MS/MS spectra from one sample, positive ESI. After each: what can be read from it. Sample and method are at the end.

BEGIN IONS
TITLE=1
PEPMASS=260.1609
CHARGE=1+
70.065 27 C4H8N+
83.061 32 C4H7N2+
84.045 38 C4H6NO+
84.081 27 C5H10N+
86.097 100 C5H12N+
129.102 11 C6H13N2O+
131.082 18 C5H11N2O2+
132.102 42 C6H14NO2+
148.061 11 C5H10NO4+
196.144 12 C10H18N3O+
197.128 41 C10H17N2O2+
231.124 29
242.150 72 C11H20N3O3+
243.133 24 C11H19N2O4+
END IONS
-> Likely formula C11H21N3O4 ([M+H]+, ion C11H22N3O4+). Class: Carboxylic acids and derivatives. (p = 0.94). It comes off at 0.8 min.

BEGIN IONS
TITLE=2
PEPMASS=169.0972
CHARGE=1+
70.065 55 C4H8N+
72.045 4 C3H6NO+
84.044 2
88.968 2
96.081 2
98.060 18 C5H8NO+
120.081 6
121.084 3
122.088 5
128.019 2
128.951 7
141.102 7 C7H13N2O+
146.961 5
169.097 100 precursor
END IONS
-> Likely formula C8H12N2O2 ([M+H]+, ion C8H13N2O2+). Class: Carboxylic acids and derivatives. (p = 0.96). It comes off at 0.8 min.
Candidates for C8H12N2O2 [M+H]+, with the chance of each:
  50% Cyclo(-Ala-Pro), CC1N=C(O)C2CCCN2C1=O
  3% CC1C(=O)NC(=O)C2CCCN12
  47% none of these

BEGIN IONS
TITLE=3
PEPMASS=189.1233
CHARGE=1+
69.070 4
75.056 22 C2H7N2O+
84.081 7 C5H10N+
86.097 100 C5H12N+
87.100 2
126.091 3
130.087 3
132.102 49 C6H14NO2+
143.118 69 C7H15N2O+
189.124 2 precursor
END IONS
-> Likely formula C8H16N2O3 ([M+H]+, ion C8H17N2O3+). Class: Carboxylic acids and derivatives. (p = 0.96). It comes off at 0.8 min.
Candidates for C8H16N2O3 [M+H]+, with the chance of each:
  15% Gly-Ile, CCC(C)C(NC(=O)CN)C(=O)O
  12% Gly-Leu, CC(C)CC(NC(=O)CN)C(=O)O
  73% none of these

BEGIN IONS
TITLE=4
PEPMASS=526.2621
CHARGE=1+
86.097 26 C5H12N+
110.071 100 C5H8N3+
111.075 3
138.066 3
156.077 5 C6H10N3O2+
169.061 3
181.109 3
187.071 4 C7H11N2O4+
209.103 13 C9H13N4O2+
227.114 35 C9H15N4O3+
391.209 3
437.215 3
508.251 6 C22H34N7O7+
526.262 8 precursor
END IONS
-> Likely formula C22H35N7O8 ([M+H]+, ion C22H36N7O8+). Class: Polypeptides. (p = 1.00). It comes off at 0.8 min.
Candidates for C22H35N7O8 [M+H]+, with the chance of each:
  14% CCC(C)C(NC(=O)CNC(=O)C(N)CCC(=O)O)C(=O)NC(Cc1cnc[nH]1)C(=O)NC(C)C(=O)O (in silico)
  8% CC(C)CC(NC(=O)CNC(=O)C(N)CCC(=O)O)C(=O)NC(Cc1cnc[nH]1)C(=O)NC(C)C(=O)O
  78% none of these

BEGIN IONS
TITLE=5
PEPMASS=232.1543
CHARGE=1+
60.081 9 C3H10N+
70.065 3
74.060 5 C3H8NO+
84.081 2
85.029 100 C4H5O2+
86.097 3
110.071 3
144.102 2
173.081 17 C8H13O4+
232.154 32 precursor
END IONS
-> acylcarnitine; CAR 4:0; C11H21NO4; [M+H]+. It comes off at 0.8 min.

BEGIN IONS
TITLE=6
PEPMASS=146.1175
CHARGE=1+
60.045 10 C2H6NO+
69.070 22 C5H9+
72.045 14 C3H6NO+
84.045 18 C4H6NO+
84.081 100 C5H10N+
86.097 42 C5H12N+
87.044 8 C4H7O2+
87.081 9 C5H11O+
104.107 24 C5H14NO+
128.107 17 C7H14NO+
128.951 10
130.050 17
130.086 37 C6H12NO2+
146.118 13 precursor
END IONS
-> The ion is C7H16NO2+. (p = 1.00). It comes off at 0.8 min.

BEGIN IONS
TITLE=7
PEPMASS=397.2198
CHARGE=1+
86.097 8 C5H12N+
110.071 100 C5H8N3+
138.066 4 C6H8N3O+
143.118 16 C7H15N2O+
144.102 9 C7H14NO2+
156.077 8 C6H10N3O2+
181.108 4
209.103 16 C9H13N4O2+
227.114 47 C9H15N4O3+
254.161 5 C11H20N5O2+
290.161 13 C14H20N5O2+
308.171 11 C14H22N5O3+
362.182 4 C17H24N5O4+
397.219 14 precursor
END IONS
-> Likely formula C17H28N6O5 ([M+H]+, ion C17H29N6O5+). Class: Polypeptides. (p = 0.99). It comes off at 0.9 min.
Candidates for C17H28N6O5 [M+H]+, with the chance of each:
  12% CC(C)CC(NC(=O)CN)C(=O)NC(Cc1cnc[nH]1)C(=O)NC(C)C(=O)O (in silico)
  10% CCC(C)C(NC(=O)CN)C(=O)NC(Cc1cnc[nH]1)C(=O)NC(C)C(=O)O (in silico)
  78% none of these

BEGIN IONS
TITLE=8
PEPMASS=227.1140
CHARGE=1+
70.065 9 C4H8N+
84.044 6 C4H6NO+
90.977 3
110.071 100 C5H8N3+
111.075 2
116.071 9 C5H10NO2+
138.066 4
156.077 7 C6H10N3O2+
181.110 4
209.105 11
227.115 13 precursor
END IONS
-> The ion is C9H15N4O3+. Class: Carboxylic acids and derivatives. (p = 1.00). It comes off at 0.9 min.

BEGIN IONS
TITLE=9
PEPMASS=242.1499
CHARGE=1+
83.061 100 C4H7N2+
84.045 21 C4H6NO+
86.097 37 C5H12N+
112.037 5
128.032 4
129.066 7 C5H9N2O2+
132.102 24 C6H14NO2+
141.066 3
153.052 4
196.144 26 C10H18N3O+
197.129 18 C10H17N2O2+
224.089 5
225.160 4
242.150 75 precursor
END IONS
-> The ion is C11H20N3O3+. Class: Carboxylic acids and derivatives. (p = 0.99). It comes off at 0.9 min.
Candidates, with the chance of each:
  8% Gln-Leu, CC(C)CC(NC(=O)C(N)CCC(N)=O)C(=O)O as [M+H-H2O]+
  6% CC(C)CC1NC(=O)C(CCC(N)=O)NC1=O as [M+H]+
  3% Gln-Ile, CCC(C)C(NC(=O)C(N)CCC(N)=O)C(=O)O as [M+H-H2O]+
  83% none of these

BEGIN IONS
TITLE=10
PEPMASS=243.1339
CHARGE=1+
70.065 9 C4H8N+
83.061 87 C4H7N2+
84.045 67 C4H6NO+
84.081 5 C5H10N+
86.097 100 C5H12N+
129.066 13 C5H9N2O2+
129.102 4
132.102 62 C6H14NO2+
141.066 6 C6H9N2O2+
196.144 21
197.129 51 C10H17N2O2+
198.112 3
225.160 4
243.133 8 precursor
END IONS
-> The ion is C11H19N2O4+. Class: Carboxylic acids and derivatives. (p = 1.00). It comes off at 0.9 min.

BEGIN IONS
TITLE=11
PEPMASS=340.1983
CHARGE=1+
86.097 18 C5H12N+
110.071 100 C5H8N3+
138.066 8 C6H8N3O+
156.077 6 C6H10N3O2+
166.061 52 C7H8N3O2+
178.134 10 C10H16N3+
181.109 5 C8H13N4O+
209.104 18 C9H13N4O2+
223.155 14 C11H19N4O+
227.114 66 C9H15N4O3+
234.124 25 C12H16N3O2+
251.150 52 C12H19N4O2+
252.154 4
340.198 17 precursor
END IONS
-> Likely formula C15H25N5O4 ([M+H]+, ion C15H26N5O4+). Class: Polypeptides. (p = 0.98). It comes off at 0.9 min.
Candidates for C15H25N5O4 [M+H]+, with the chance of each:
  46% CCC(C)C(N)C(=O)NC(Cc1cnc[nH]1)C(=O)NC(C)C(=O)O
  4% CC(C)CC(N)C(=O)NC(Cc1cnc[nH]1)C(=O)NC(C)C(=O)O
  50% none of these

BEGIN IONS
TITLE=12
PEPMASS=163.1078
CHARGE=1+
68.050 18 C4H6N+
70.065 100 C4H8N+
86.060 30 C4H8NO+
113.071 4 C5H9N2O+
114.055 27 C5H8NO2+
130.086 76
131.081 13 C5H11N2O2+
131.090 2
139.982 3
145.097 3
146.081 15 C6H12NO3+
163.107 6 precursor
END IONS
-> The ion is C6H15N2O3+. Class: Carboxylic acids and derivatives. (p = 1.00). It comes off at 1.0 min.

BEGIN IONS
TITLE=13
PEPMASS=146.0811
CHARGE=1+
68.050 72 C4H6N+
69.070 17 C5H9+
84.045 23 C4H6NO+
84.081 100 C5H10N+
86.060 66 C4H8NO+
86.097 37
104.107 19
113.071 18
114.055 34 C5H8NO2+
122.019 46
128.951 16
130.050 20 C5H8NO3+
130.086 36
146.081 25 precursor
END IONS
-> The ion is C6H12NO3+. (p = 1.00). It comes off at 1.0 min.

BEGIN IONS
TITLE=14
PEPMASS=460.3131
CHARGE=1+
72.081 5 C4H10N+
84.081 16 C5H10N+
86.097 14 C5H12N+
129.102 100 C6H13N2O+
130.106 3
183.149 4 C10H19N2O+
228.171 24 C11H22N3O2+
233.150 4 C10H21N2O4+
270.181 9 C13H24N3O3+
323.245 3
341.255 11 C17H33N4O3+
460.313 10 precursor
END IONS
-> Likely formula C21H41N5O6 ([M+H]+, ion C21H42N5O6+). (p = 0.99). It comes off at 1.0 min.

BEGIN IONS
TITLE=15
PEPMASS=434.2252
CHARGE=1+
60.045 83 C2H6NO+
84.045 12 C4H6NO+
86.097 15 C5H12N+
105.066 100 C3H9N2O2+
132.102 17 C6H14NO2+
164.034 9 C8H6NO3+
173.129 15 C8H17N2O2+
181.061 30 C8H9N2O3+
199.071 24 C8H11N2O4+
201.123 12 C9H17N2O3+
216.098 84 C8H14N3O4+
219.135 16 C9H19N2O4+
234.109 8 C8H16N3O5+
303.130 10 C11H19N4O6+
END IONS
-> Likely formula C17H31N5O8 ([M+H]+, ion C17H32N5O8+). Class: Polypeptides. (p = 0.99). It comes off at 1.1 min.
Candidates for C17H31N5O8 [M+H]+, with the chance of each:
  15% CC(C)CC(NC(=O)C(CO)NC(=O)C(CCC(N)=O)NC(=O)C(N)CO)C(=O)O (in silico)
  4% CCC(C)C(NC(=O)C(CO)NC(=O)C(CCC(N)=O)NC(=O)C(N)CO)C(=O)O (in silico)
  81% none of these

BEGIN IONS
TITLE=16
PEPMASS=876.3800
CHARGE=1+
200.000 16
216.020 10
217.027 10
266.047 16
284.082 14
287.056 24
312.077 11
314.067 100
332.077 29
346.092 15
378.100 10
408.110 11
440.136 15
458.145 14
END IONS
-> No confident match or formula. It comes off at 1.2 min.

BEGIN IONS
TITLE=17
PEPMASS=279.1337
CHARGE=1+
70.065 30 C4H8N+ pyrrolinium (proline/pyrrolidine immonium)
84.081 3
91.054 4 C7H7+ benzyl/tropylium
114.055 5 C5H8NO2+ (piece *N1CCCC1C(=O)O)
116.071 100 C5H10NO2+ (piece *N1CCCC1C(=O)O)
117.074 2
119.049 5 C8H7O+
130.050 4
136.076 95 C8H10NO+ tyrosine immonium
137.080 3
147.044 3 C9H7O2+
262.107 3 C14H16NO4+
279.134 15 precursor
END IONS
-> tyrosyl-proline, C14H18N2O4, [M+H]+, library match (level 2). SMILES NC(Cc1ccc(O)cc1)C(=O)N1CCCC1C(=O)O. Class: Organic acids and derivatives / Carboxylic acids and derivatives. It comes off at 1.2 min.

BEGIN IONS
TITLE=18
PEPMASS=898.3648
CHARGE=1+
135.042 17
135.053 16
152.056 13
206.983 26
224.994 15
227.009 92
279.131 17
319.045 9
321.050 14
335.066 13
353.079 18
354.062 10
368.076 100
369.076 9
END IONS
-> No annotation. It comes off at 1.2 min.

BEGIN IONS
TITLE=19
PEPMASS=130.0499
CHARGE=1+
70.065 45
70.942 5
84.044 12 C4H6NO+
84.081 17
86.060 11 C4H8NO+
87.004 6
88.952 4
97.008 6
107.950 3
111.968 3
112.039 3 C5H6NO2+
114.055 8
125.961 3
130.050 100 precursor
END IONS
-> The ion is C5H8NO3+. (p = 0.96). It comes off at 1.2 min.
Candidates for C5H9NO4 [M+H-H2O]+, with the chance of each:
  11% glutamic acid, NC(CCC(=O)O)C(=O)O
  89% none of these

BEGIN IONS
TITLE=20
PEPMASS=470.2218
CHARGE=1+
70.065 10 C4H8N+
84.081 7 C5H10N+
86.097 3 C5H12N+
110.071 7 C5H8N3+
129.102 9 C6H13N2O+
244.078 3
252.095 3
270.106 3 C9H17N3NaO5+
364.176 3
383.190 4 C15H28N4NaO6+
422.202 4 C17H29N5NaO6+
440.210 11 C17H31N5NaO7+
452.213 7 C18H31N5NaO7+
470.222 100 precursor
END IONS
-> Likely formula C18H33N5O8 ([M+Na]+, ion C18H33N5NaO8+). Another ion of the same compound would help confirm this. (p = 0.92). It comes off at 1.2 min.

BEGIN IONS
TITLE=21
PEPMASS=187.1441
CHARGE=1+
69.070 2 C5H9+
72.045 8 C3H6NO+
86.097 65 C5H12N+
128.107 86 C7H14NO+ (piece *CCCCCNC(C)=O)
129.110 3
145.134 100 C7H17N2O+
146.137 4
169.134 3 C9H17N2O+
187.144 22 precursor
END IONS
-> Neutral formula C9H18N2O2 ([M+H]+); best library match N-(5-acetamidopentyl)acetamide, SMILES CC(=O)NCCCCCNC(C)=O. Belongs to Organic acids and derivatives / Carboxylic acids and derivatives. It comes off at 1.2 min.

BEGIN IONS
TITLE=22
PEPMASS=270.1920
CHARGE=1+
60.056 5
70.065 32 C4H8N+
84.044 8 C4H6NO+
84.081 9 C5H10N+
86.097 12 C5H12N+
98.060 7 C5H8NO+
110.071 19 C5H8N3+
112.087 7 C5H10N3+
120.081 5 C8H10N+
156.077 8 C6H10N3O2+
183.149 29 C10H19N2O+
211.144 95 C11H19N2O2+
253.165 17 C12H21N4O2+
270.192 100 precursor
END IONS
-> Likely formula C12H23N5O2 ([M+H]+, ion C12H24N5O2+). Class: Carboxylic acids and derivatives. (p = 0.95). It comes off at 1.3 min.
Candidates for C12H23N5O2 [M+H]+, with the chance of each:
  19% cyclo(L-Leu-Arg), CC(C)CC1NC(=O)C(CCCNC(=N)N)NC1=O
  7% CCC(C)C1NC(=O)C(CCCNC(=N)N)NC1=O (in silico)
  74% none of these

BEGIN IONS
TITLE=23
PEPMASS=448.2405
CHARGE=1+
70.066 14 C4H8N+
74.060 100 C3H8NO+
84.045 16 C4H6NO+
84.081 33 C5H10N+
86.096 18 C5H12N+
110.071 9 C5H8N3+
119.082 98 C4H11N2O2+
129.102 16 C6H13N2O+
132.102 14 C6H14NO2+
173.129 9 C8H17N2O2+
195.077 36 C9H11N2O3+
230.114 77 C9H16N3O4+
231.124 20
286.151 15
END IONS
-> Likely formula C18H33N5O8 ([M+H]+, ion C18H34N5O8+). (p = 1.00). It comes off at 1.3 min.

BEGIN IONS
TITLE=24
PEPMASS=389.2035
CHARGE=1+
83.061 19 C4H7N2+
84.045 100 C4H6NO+
84.081 21 C5H10N+
86.097 71 C5H12N+
102.055 28 C4H8NO2+
110.071 36 C5H8N3+
129.066 87 C5H9N2O2+
132.102 75 C6H14NO2+
195.076 22 C9H11N2O3+
197.129 18 C10H17N2O2+
212.103 50 C9H14N3O3+
240.098 76 C10H14N3O4+
243.134 26 C11H19N2O4+
371.193 29 C16H27N4O6+
END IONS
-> Likely formula C16H28N4O7 ([M+H]+, ion C16H29N4O7+). (p = 0.95). It comes off at 1.3 min.
Candidates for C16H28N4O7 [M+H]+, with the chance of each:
  6% Gln-Glu-Ile, CCC(C)C(NC(=O)C(CCC(=O)O)NC(=O)C(N)CCC(N)=O)C(=O)O
  4% Glu-Gln-Ile, CCC(C)C(NC(=O)C(CCC(N)=O)NC(=O)C(N)CCC(=O)O)C(=O)O
  90% none of these

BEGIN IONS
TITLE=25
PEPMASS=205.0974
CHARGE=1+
84.081 2
118.065 9 C8H8N+
120.081 5
132.081 6 C9H10N+
144.081 13 C10H10N+
146.060 82 C9H8NO+
147.064 4
159.092 8 C10H11N2+
170.060 4 C11H8NO+
188.071 100 C11H10NO2+
189.074 7
END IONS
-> Tryptophan, C11H12N2O2, [M+H]+, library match (level 2). SMILES c12ccccc1c(CC(N)C(=O)O)c[nH]2 Could also be O=C(O)CNCc1c[nH]c2ccccc12. (Organoheterocyclic compounds / Indoles and derivatives). It comes off at 1.3 min.

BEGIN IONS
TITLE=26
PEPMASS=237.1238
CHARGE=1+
70.065 12 C4H8N+
84.081 8 C5H10N+
84.960 3
86.097 4
110.071 3
120.081 85 C8H10N+
121.084 3
129.102 3
166.086 100 C9H12NO2+
167.090 7
191.118 6 C11H15N2O+
237.124 5 precursor
END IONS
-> Likely formula C12H16N2O3 ([M+H]+, ion C12H17N2O3+). Class: Carboxylic acids and derivatives. (p = 0.98). It comes off at 1.4 min.
Candidates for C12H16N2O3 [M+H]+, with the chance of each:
  30% Ala-phe, CC(N)C(=O)NC(Cc1ccccc1)C(=O)O
  70% none of these

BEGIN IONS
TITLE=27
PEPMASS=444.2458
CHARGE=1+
70.065 38 C4H8N+
84.045 5 C4H6NO+
84.081 6 C5H10N+
86.096 7 C5H12N+
101.071 5 C4H9N2O+
110.071 3
129.102 7 C6H13N2O+
130.050 7 C5H8NO3+
147.076 41 C5H11N2O3+
173.129 15 C8H17N2O2+
185.092 2
227.103 7 C10H15N2O4+
244.129 100 C10H18N3O4+
245.132 6
END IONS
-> Likely formula C19H33N5O7 ([M+H]+, ion C19H34N5O7+). (p = 0.96). It comes off at 1.4 min.

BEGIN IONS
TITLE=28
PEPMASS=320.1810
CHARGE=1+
60.045 16 C2H6NO+
70.065 15 C4H8N+
72.081 26 C4H10N+
84.045 15 C4H6NO+
84.081 33 C5H10N+
86.097 61 C5H12N+
87.056 11 C3H7N2O+
102.055 8 C4H8NO2+
110.071 13 C5H8N3+
120.066 24 C4H10NO3+
129.102 25 C6H13N2O+
173.128 100 C8H17N2O2+
186.124 5 C8H16N3O2+
201.123 18 C9H17N2O3+
END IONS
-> Likely formula C13H25N3O6 ([M+H]+, ion C13H26N3O6+). (p = 0.98). It comes off at 1.5 min.
Candidates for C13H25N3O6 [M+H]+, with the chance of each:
  30% Ser-Leu-Thr, CC(C)CC(NC(=O)C(N)CO)C(=O)NC(C(=O)O)C(C)O
  12% Ser-Ile-Thr, CCC(C)C(NC(=O)C(N)CO)C(=O)NC(C(=O)O)C(C)O
  58% none of these

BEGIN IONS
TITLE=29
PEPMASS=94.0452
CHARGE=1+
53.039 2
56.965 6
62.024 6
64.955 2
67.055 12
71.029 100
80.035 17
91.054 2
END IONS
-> No annotation. It comes off at 1.7 min.

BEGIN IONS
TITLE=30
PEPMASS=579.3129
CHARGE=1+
72.081 15 C4H10N+
84.081 51 C5H10N+
120.081 100 C8H10N+
129.102 66 C6H13N2O+
130.086 32 C6H12NO2+
147.113 37 C6H15N2O2+
183.114 22
186.124 25 C8H16N3O2+
187.108 6 C8H15N2O3+
201.124 62 C9H17N2O3+
204.135 85 C8H18N3O3+
229.119 22 C10H17N2O4+
351.203 41 C17H27N4O4+
579.311 24 precursor
END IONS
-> Likely formula C27H42N6O8 ([M+H]+, ion C27H43N6O8+). Class: Polypeptides. (p = 0.99). It comes off at 1.8 min.
Candidates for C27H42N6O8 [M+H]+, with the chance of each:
  21% CC(C)C(NC(=O)C(N)CCC(=O)O)C(=O)NC(Cc1ccccc1)C(=O)NCC(=O)NC(CCCCN)C(=O)O (in silico)
  79% none of these

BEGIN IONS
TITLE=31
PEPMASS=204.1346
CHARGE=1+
84.045 4 C4H6NO+
84.081 100 C5H10N+
101.108 7 C5H13N2+
120.081 4
129.102 84 C6H13N2O+
130.086 47 C6H12NO2+
141.102 10 C7H13N2O+
146.060 10
147.113 30 C6H15N2O2+
169.097 7 C8H13N2O2+
186.123 10 C8H16N3O2+
187.108 11 C8H15N2O3+
188.071 13
204.135 28 precursor
END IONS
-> The ion is C8H18N3O3+. Class: Carboxylic acids and derivatives. (p = 1.00). It comes off at 1.8 min.

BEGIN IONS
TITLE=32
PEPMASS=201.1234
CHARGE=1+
69.070 19 C5H9+
72.081 77 C4H10N+
84.045 19 C4H6NO+
86.097 100 C5H12N+
88.039 25 C3H6NO2+
102.055 30 C4H8NO2+
138.091 47 C8H12NO+
141.102 29 C7H13N2O+
155.975 33
156.102 93 C8H14NO2+
173.129 23 C8H17N2O2+
177.956 31
183.113 34 C9H15N2O2+
201.124 38 precursor
END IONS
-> The ion is C9H17N2O3+. (p = 0.93). It comes off at 1.8 min.

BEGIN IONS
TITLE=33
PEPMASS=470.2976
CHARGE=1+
72.081 7 C4H10N+
84.081 30 C5H10N+
86.097 6 C5H12N+
102.055 3
129.102 100 C6H13N2O+
130.106 3
183.113 9 C9H15N2O2+
197.164 3
201.124 10 C9H17N2O3+
339.204 3
357.214 4 C16H29N4O5+
369.250 3
452.288 5 C22H38N5O5+
470.297 12 precursor
END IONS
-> The ion is C22H40N5O6+. (p = 0.94). It comes off at 1.9 min.

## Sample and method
Species: Escherichia coli
Mass spectrometer: Q Exactive
Preparation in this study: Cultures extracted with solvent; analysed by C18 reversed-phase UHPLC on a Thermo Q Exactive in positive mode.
Method: C18 RP-UHPLC positive, Q Exactive
Study: cheese cultures - Jan 2018
Keywords: cheese, bacteria, fungi, untargeted
Repository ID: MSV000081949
